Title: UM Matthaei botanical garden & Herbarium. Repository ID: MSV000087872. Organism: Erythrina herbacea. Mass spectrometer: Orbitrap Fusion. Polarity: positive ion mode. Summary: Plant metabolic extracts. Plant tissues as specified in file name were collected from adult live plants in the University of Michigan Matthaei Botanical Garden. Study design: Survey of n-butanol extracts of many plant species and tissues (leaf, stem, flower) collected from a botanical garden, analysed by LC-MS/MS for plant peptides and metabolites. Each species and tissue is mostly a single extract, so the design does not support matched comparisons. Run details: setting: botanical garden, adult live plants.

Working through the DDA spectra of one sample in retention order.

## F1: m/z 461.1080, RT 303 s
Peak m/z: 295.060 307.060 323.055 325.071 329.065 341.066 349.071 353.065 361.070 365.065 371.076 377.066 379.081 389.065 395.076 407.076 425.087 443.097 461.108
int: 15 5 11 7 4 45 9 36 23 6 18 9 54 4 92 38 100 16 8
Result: Composition C22H21O11+; not identified further. (p = 0.99).
Peaks:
- m/z 295.060 C17H11O5+
- m/z 307.060 C18H11O5+
- m/z 323.055 C18H11O6+
- m/z 325.071 C18H13O6+
- m/z 329.065 C17H13O7+
- m/z 341.066 C18H13O7+
- m/z 349.071 C20H13O6+
- m/z 353.065 C19H13O7+
- m/z 361.070 C21H13O6+
- m/z 365.065 C20H13O7+ loss of C2H8O4
- m/z 371.076 C19H15O8+ loss of C3H6O3
- m/z 377.066 C21H13O7+ loss of CH8O4
- m/z 379.081 C21H15O7+ loss of CH6O4
- m/z 389.065 C22H13O7+ loss of H8O4
- m/z 395.076 C21H15O8+ loss of CH6O3
- m/z 407.076 C22H15O8+ loss of 3 H2O
- m/z 425.087 C22H17O9+ loss of 2 H2O
- m/z 443.097 C22H19O10+ loss of H2O
- m/z 461.108 C22H21O11+ precursor

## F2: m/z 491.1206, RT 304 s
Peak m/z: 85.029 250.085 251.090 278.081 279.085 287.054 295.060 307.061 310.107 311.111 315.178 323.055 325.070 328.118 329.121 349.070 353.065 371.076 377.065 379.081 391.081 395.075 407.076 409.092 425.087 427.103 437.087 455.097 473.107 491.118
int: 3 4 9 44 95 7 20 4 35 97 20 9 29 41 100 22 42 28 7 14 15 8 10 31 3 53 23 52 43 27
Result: Unassigned.

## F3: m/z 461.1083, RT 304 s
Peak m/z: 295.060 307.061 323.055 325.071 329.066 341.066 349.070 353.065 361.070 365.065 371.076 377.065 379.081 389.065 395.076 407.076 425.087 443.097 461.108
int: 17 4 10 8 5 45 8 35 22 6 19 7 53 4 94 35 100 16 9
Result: Composition C22H21O11+; not identified further. (p = 0.99).
Peaks:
- m/z 295.060 C17H11O5+
- m/z 323.055 C18H11O6+
- m/z 325.071 C18H13O6+
- m/z 329.066 C17H13O7+
- m/z 341.066 C18H13O7+
- m/z 349.070 C20H13O6+
- m/z 353.065 C19H13O7+
- m/z 361.070 C21H13O6+
- m/z 365.065 C20H13O7+ loss of C2H8O4
- m/z 371.076 C19H15O8+ loss of C3H6O3
- m/z 377.065 C21H13O7+ loss of CH8O4
- m/z 379.081 C21H15O7+ loss of CH6O4
- m/z 389.065 C22H13O7+ loss of H8O4
- m/z 395.076 C21H15O8+ loss of CH6O3
- m/z 407.076 C22H15O8+ loss of 3 H2O
- m/z 425.087 C22H17O9+ loss of 2 H2O
- m/z 443.097 C22H19O10+ loss of H2O
- m/z 461.108 C22H21O11+ precursor

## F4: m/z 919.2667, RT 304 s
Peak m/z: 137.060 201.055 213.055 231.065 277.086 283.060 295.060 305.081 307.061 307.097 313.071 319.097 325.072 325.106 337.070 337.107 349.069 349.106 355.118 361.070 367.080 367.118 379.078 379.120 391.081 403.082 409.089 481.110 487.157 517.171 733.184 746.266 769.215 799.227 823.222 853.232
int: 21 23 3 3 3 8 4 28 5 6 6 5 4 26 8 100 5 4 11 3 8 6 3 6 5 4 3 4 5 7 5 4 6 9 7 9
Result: Unknown.

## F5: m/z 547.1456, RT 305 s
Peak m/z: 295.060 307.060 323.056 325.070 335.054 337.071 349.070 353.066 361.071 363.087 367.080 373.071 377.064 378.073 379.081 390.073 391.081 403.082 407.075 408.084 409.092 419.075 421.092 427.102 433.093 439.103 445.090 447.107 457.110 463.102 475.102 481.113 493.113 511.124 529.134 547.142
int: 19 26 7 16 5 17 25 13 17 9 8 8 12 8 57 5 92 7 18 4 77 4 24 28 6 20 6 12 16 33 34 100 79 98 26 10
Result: C26H27O13+; most likely C26H26O13 as [M+H]+. No structure assigned. Class: Flavonoids. (p = 0.92).
Ranked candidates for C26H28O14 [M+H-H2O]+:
- Schaftoside, O=c1cc(-c2ccc(O)cc2)oc2c(C3OCC(O)C(O)C3O)c(O)c(C3OC(CO)C(O)C(O)C3O)c(O)c12 (0.09)
- Isoschaftoside, O=c1cc(-c2ccc(O)cc2)oc2c(C3OC(CO)C(O)C(O)C3O)c(O)c(C3OCC(O)C(O)C3O)c(O)c12 (0.04)
- other (0.87)
Peaks:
- m/z 295.060 C17H11O5+
- m/z 307.060 C18H11O5+
- m/z 323.056 C18H11O6+
- m/z 325.070 C18H13O6+
- m/z 337.071 C19H13O6+
- m/z 349.070 C20H13O6+
- m/z 353.066 C19H13O7+
- m/z 363.087 C21H15O6+
- m/z 379.081 C21H15O7+
- m/z 403.082 C23H15O7+
- m/z 409.092 C22H17O8+
- m/z 419.075 C23H15O8+
- m/z 421.092 C23H17O8+
- m/z 427.102 C22H19O9+
- m/z 433.093 C24H17O8+
- m/z 439.103 C23H19O9+
- m/z 447.107 C25H19O8+
- m/z 463.102 C25H19O9+ loss of CH8O4
- m/z 475.102 C26H19O9+ loss of H8O4
- m/z 481.113 C25H21O10+ loss of CH6O3
- m/z 493.113 C26H21O10+ loss of 3 H2O
- m/z 511.124 C26H23O11+ loss of 2 H2O
- m/z 529.134 C26H25O12+ loss of H2O
- m/z 547.142 C26H27O13+ precursor

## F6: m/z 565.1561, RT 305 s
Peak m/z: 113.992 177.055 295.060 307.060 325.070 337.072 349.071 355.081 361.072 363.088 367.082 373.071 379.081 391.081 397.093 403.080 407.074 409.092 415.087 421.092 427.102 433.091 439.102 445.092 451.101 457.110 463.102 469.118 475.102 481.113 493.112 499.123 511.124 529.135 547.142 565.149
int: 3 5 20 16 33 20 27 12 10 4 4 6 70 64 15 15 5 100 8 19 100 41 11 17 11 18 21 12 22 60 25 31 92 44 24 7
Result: Putatively Isoschaftoside (C26H28O14, [M+H]+): O=c1cc(-c2ccc(O)cc2)oc2c(C3OC(CO)C(O)C(O)C3O)c(O)c(C3OCC(O)C(O)C3O)c(O)c12 Ambiguous: Schaftoside (O=c1cc(-c2ccc(O)cc2)oc2c(C3OCC(O)C(O)C3O)c(O)c(C3OC(CO)C(O)C(O)C3O)c(O)c12) fits too. (Phenylpropanoids and polyketides > Flavonoids).
Peaks:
- m/z 295.060 C17H11O5+
- m/z 307.060 C18H11O5+
- m/z 325.070 C18H13O6+
- m/z 337.072 C19H13O6+
- m/z 355.081 C19H15O7+
- m/z 367.082 C20H15O7+
- m/z 397.093 C21H17O8+
- m/z 403.080 C23H15O7+
- m/z 421.092 C23H17O8+
- m/z 427.102 C22H19O9+
- m/z 439.102 C23H19O9+
- m/z 445.092 C25H17O8+
- m/z 463.102 C25H19O9+
- m/z 475.102 C26H19O9+ loss of H10O5
- m/z 481.113 C25H21O10+ loss of CH8O4
- m/z 493.112 C26H21O10+ loss of H8O4
- m/z 499.123 C25H23O11+ loss of CH6O3
- m/z 511.124 C26H23O11+ loss of 3 H2O
- m/z 529.135 C26H25O12+ loss of 2 H2O
- m/z 565.149 C26H29O14+ precursor

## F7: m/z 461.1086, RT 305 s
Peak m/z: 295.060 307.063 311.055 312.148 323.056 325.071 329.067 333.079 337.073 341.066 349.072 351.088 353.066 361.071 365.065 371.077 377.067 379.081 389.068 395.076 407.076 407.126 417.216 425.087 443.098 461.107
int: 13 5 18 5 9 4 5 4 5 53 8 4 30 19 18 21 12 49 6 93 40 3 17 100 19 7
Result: C22H21O11+; most likely C22H20O11 as [M+H]+. No structure assigned. (p = 0.96).
Peaks:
- m/z 295.060 C17H11O5+
- m/z 311.055 C17H11O6+
- m/z 325.071 C18H13O6+
- m/z 329.067 C17H13O7+
- m/z 341.066 C18H13O7+
- m/z 353.066 C19H13O7+
- m/z 361.071 C21H13O6+
- m/z 365.065 C20H13O7+ loss of C2H8O4
- m/z 371.077 C19H15O8+ loss of C3H6O3
- m/z 377.067 C21H13O7+ loss of CH8O4
- m/z 379.081 C21H15O7+ loss of CH6O4
- m/z 395.076 C21H15O8+ loss of CH6O3
- m/z 407.076 C22H15O8+ loss of 3 H2O
- m/z 425.087 C22H17O9+ loss of 2 H2O
- m/z 443.098 C22H19O10+ loss of H2O
- m/z 461.107 C22H21O11+ precursor

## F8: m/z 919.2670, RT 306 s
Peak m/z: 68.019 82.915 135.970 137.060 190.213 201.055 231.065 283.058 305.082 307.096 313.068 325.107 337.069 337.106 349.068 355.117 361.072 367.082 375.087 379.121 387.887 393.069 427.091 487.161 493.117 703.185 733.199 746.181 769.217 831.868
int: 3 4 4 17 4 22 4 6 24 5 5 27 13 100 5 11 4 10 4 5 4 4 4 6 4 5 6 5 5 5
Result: No annotation.

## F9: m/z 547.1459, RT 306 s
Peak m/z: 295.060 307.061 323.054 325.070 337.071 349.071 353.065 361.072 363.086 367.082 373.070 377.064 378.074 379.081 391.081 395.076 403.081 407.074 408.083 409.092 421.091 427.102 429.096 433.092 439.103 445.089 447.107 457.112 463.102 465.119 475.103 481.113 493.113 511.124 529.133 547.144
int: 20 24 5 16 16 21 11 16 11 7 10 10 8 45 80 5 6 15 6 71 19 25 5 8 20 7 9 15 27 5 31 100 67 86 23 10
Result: C26H27O13+; most likely C26H26O13 as [M+H]+. No structure assigned. Class: Flavonoids. (p = 0.92).
Ranked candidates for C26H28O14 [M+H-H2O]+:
- Schaftoside, O=c1cc(-c2ccc(O)cc2)oc2c(C3OCC(O)C(O)C3O)c(O)c(C3OC(CO)C(O)C(O)C3O)c(O)c12 (0.09)
- Isoschaftoside, O=c1cc(-c2ccc(O)cc2)oc2c(C3OC(CO)C(O)C(O)C3O)c(O)c(C3OCC(O)C(O)C3O)c(O)c12 (0.04)
- other (0.87)
Peaks:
- m/z 295.060 C17H11O5+
- m/z 307.061 C18H11O5+
- m/z 325.070 C18H13O6+
- m/z 337.071 C19H13O6+
- m/z 349.071 C20H13O6+
- m/z 353.065 C19H13O7+
- m/z 363.086 C21H15O6+
- m/z 367.082 C20H15O7+
- m/z 379.081 C21H15O7+
- m/z 395.076 C21H15O8+
- m/z 403.081 C23H15O7+
- m/z 409.092 C22H17O8+
- m/z 421.091 C23H17O8+
- m/z 427.102 C22H19O9+
- m/z 429.096 C25H17O7+
- m/z 433.092 C24H17O8+
- m/z 439.103 C23H19O9+
- m/z 447.107 C25H19O8+
- m/z 463.102 C25H19O9+ loss of CH8O4
- m/z 465.119 C25H21O9+ loss of CH6O4
- m/z 475.103 C26H19O9+ loss of H8O4
- m/z 481.113 C25H21O10+ loss of CH6O3
- m/z 493.113 C26H21O10+ loss of 3 H2O
- m/z 511.124 C26H23O11+ loss of 2 H2O
- m/z 547.144 C26H27O13+ precursor

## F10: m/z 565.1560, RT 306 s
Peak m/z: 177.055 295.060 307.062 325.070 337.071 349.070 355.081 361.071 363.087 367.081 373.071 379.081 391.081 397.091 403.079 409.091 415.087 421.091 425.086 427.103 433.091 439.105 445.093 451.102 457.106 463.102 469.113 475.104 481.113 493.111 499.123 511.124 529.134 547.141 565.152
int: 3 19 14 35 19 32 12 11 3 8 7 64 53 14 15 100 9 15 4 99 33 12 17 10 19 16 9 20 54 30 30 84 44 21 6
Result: C26H28O14, seen as [M+H]+. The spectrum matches Isoschaftoside, O=c1cc(-c2ccc(O)cc2)oc2c(C3OC(CO)C(O)C(O)C3O)c(O)c(C3OCC(O)C(O)C3O)c(O)c12 (MSI level 2). Alternative with the same formula: Schaftoside (O=c1cc(-c2ccc(O)cc2)oc2c(C3OCC(O)C(O)C3O)c(O)c(C3OC(CO)C(O)C(O)C3O)c(O)c12). (Flavonoids).
Peaks:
- m/z 295.060 C17H11O5+
- m/z 325.070 C18H13O6+
- m/z 337.071 C19H13O6+
- m/z 355.081 C19H15O7+
- m/z 367.081 C20H15O7+
- m/z 397.091 C21H17O8+
- m/z 427.103 C22H19O9+
- m/z 433.091 C24H17O8+
- m/z 445.093 C25H17O8+
- m/z 451.102 C24H19O9+
- m/z 463.102 C25H19O9+
- m/z 469.113 C24H21O10+ loss of C2H8O4
- m/z 475.104 C26H19O9+ loss of H10O5
- m/z 481.113 C25H21O10+ loss of CH8O4
- m/z 499.123 C25H23O11+ loss of CH6O3
- m/z 511.124 C26H23O11+ loss of 3 H2O
- m/z 529.134 C26H25O12+ loss of 2 H2O
- m/z 565.152 C26H29O14+ precursor

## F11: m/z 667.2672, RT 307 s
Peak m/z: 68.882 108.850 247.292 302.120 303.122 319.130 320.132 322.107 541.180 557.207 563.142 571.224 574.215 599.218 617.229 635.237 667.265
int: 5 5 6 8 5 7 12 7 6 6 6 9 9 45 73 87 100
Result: No annotation.

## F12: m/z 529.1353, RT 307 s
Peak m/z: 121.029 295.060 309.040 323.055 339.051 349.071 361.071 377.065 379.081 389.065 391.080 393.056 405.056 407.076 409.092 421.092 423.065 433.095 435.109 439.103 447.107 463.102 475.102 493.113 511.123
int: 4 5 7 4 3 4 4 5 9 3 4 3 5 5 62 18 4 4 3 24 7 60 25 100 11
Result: Unknown.

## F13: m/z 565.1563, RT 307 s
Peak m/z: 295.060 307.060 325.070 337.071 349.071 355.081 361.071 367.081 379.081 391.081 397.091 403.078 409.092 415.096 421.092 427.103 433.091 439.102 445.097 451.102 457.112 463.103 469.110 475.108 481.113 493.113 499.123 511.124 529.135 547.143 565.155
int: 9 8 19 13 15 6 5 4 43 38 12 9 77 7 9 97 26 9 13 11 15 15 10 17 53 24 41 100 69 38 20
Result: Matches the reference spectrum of Isoschaftoside. Formula C26H28O14, ion [M+H]+, structure c1c(-c2ccc(O)cc2)oc2c(C3OC(CO)C(O)C(O)C3O)c(O)c(C3OCC(O)C(O)C3O)c(O)c2c1=O. The spectrum does not separate it from Schaftoside (O=c1cc(-c2ccc(O)cc2)oc2c(C3OCC(O)C(O)C3O)c(O)c(C3OC(CO)C(O)C(O)C3O)c(O)c12). Belongs to Phenylpropanoids and polyketides > Flavonoids.
Peaks:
- m/z 295.060 C17H11O5+
- m/z 307.060 C18H11O5+
- m/z 325.070 C18H13O6+
- m/z 337.071 C19H13O6+
- m/z 355.081 C19H15O7+
- m/z 367.081 C20H15O7+
- m/z 397.091 C21H17O8+
- m/z 421.092 C23H17O8+
- m/z 427.103 C22H19O9+
- m/z 433.091 C24H17O8+
- m/z 439.102 C23H19O9+
- m/z 445.097 C18H21O13+
- m/z 451.102 C24H19O9+
- m/z 457.112 C23H21O10+
- m/z 463.103 C25H19O9+
- m/z 475.108 C19H23O14+ loss of C7H6
- m/z 481.113 C25H21O10+ loss of CH8O4
- m/z 493.113 C26H21O10+ loss of H8O4
- m/z 499.123 C25H23O11+ loss of CH6O3
- m/z 511.124 C26H23O11+ loss of 3 H2O
- m/z 529.135 C26H25O12+ loss of 2 H2O
- m/z 565.155 C26H29O14+ precursor

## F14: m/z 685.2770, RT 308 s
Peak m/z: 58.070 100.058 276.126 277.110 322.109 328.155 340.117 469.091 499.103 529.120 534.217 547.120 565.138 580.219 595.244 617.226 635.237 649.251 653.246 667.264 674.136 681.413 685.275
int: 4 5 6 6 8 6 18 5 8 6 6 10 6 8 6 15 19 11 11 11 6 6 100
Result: Level 4: C35H40F3N4O5P | [M+H]+.
Peaks:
- m/z 469.091 C24H17F3N2O3P+
- m/z 499.103 C25H19F3N2O4P+
- m/z 635.237 C34H36F2N3O5P+•
- m/z 649.251 C35H38F2N3O5P+•
- m/z 667.264 C35H39F3N4O4P+ loss of H2O
- m/z 685.275 C35H41F3N4O5P+ precursor

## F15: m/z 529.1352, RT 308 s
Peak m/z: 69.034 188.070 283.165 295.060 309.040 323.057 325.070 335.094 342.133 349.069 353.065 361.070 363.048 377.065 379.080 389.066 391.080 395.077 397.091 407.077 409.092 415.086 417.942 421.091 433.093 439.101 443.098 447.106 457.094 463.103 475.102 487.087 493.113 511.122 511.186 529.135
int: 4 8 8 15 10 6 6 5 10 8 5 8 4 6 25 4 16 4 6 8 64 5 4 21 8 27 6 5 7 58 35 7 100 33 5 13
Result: Not annotated.

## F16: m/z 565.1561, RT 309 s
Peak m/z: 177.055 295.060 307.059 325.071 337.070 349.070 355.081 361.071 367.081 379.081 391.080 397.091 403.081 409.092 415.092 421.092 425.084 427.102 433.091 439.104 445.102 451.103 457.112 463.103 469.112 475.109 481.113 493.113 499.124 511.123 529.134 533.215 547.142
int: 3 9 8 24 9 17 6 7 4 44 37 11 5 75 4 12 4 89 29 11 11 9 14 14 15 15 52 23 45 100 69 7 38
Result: Neutral formula C26H28O14 ([M+H]+); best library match Isoschaftoside, SMILES O=c1cc(-c2ccc(O)cc2)oc2c(C3OC(CO)C(O)C(O)C3O)c(O)c(C3OCC(O)C(O)C3O)c(O)c12. Stereochemistry is not determined. Belongs to Flavonoids.
Peaks:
- m/z 177.055 C10H9O3+
- m/z 295.060 C17H11O5+
- m/z 325.071 C18H13O6+
- m/z 337.070 C19H13O6+
- m/z 355.081 C19H15O7+
- m/z 403.081 C23H15O7+
- m/z 421.092 C23H17O8+
- m/z 427.102 C22H19O9+
- m/z 433.091 C24H17O8+
- m/z 451.103 C24H19O9+
- m/z 475.109 C19H23O14+ loss of C7H6
- m/z 481.113 C25H21O10+ loss of CH8O4
- m/z 493.113 C26H21O10+ loss of H8O4
- m/z 499.124 C25H23O11+ loss of CH6O3
- m/z 511.123 C26H23O11+ loss of 3 H2O
- m/z 529.134 C26H25O12+ loss of 2 H2O

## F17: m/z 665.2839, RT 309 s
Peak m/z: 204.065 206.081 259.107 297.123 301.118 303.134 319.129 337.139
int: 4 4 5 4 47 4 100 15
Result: No confident match or formula.

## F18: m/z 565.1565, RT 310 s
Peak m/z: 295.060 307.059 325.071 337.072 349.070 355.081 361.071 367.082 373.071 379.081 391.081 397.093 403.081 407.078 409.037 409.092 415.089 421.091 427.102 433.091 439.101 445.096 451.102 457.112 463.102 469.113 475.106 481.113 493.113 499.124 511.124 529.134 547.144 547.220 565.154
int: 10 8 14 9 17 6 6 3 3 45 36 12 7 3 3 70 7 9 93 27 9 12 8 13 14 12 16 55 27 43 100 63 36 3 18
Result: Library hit: Isoschaftoside; C26H28O14; [M+H]+; O=c1cc(-c2ccc(O)cc2)oc2c(C3OC(CO)C(O)C(O)C3O)c(O)c(C3OCC(O)C(O)C3O)c(O)c12. The spectrum does not separate it from Schaftoside (O=c1cc(-c2ccc(O)cc2)oc2c(C3OCC(O)C(O)C3O)c(O)c(C3OC(CO)C(O)C(O)C3O)c(O)c12). Class: Flavonoids.
Peaks:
- m/z 295.060 C17H11O5+
- m/z 325.071 C18H13O6+
- m/z 337.072 C19H13O6+
- m/z 355.081 C19H15O7+
- m/z 397.093 C21H17O8+
- m/z 403.081 C23H15O7+
- m/z 427.102 C22H19O9+
- m/z 433.091 C24H17O8+
- m/z 451.102 C24H19O9+
- m/z 469.113 C24H21O10+ loss of C2H8O4
- m/z 481.113 C25H21O10+ loss of CH8O4
- m/z 493.113 C26H21O10+ loss of H8O4
- m/z 499.124 C25H23O11+ loss of CH6O3
- m/z 511.124 C26H23O11+ loss of 3 H2O
- m/z 529.134 C26H25O12+ loss of 2 H2O
- m/z 547.144 C26H27O13+ loss of H2O
- m/z 565.154 C26H29O14+ precursor
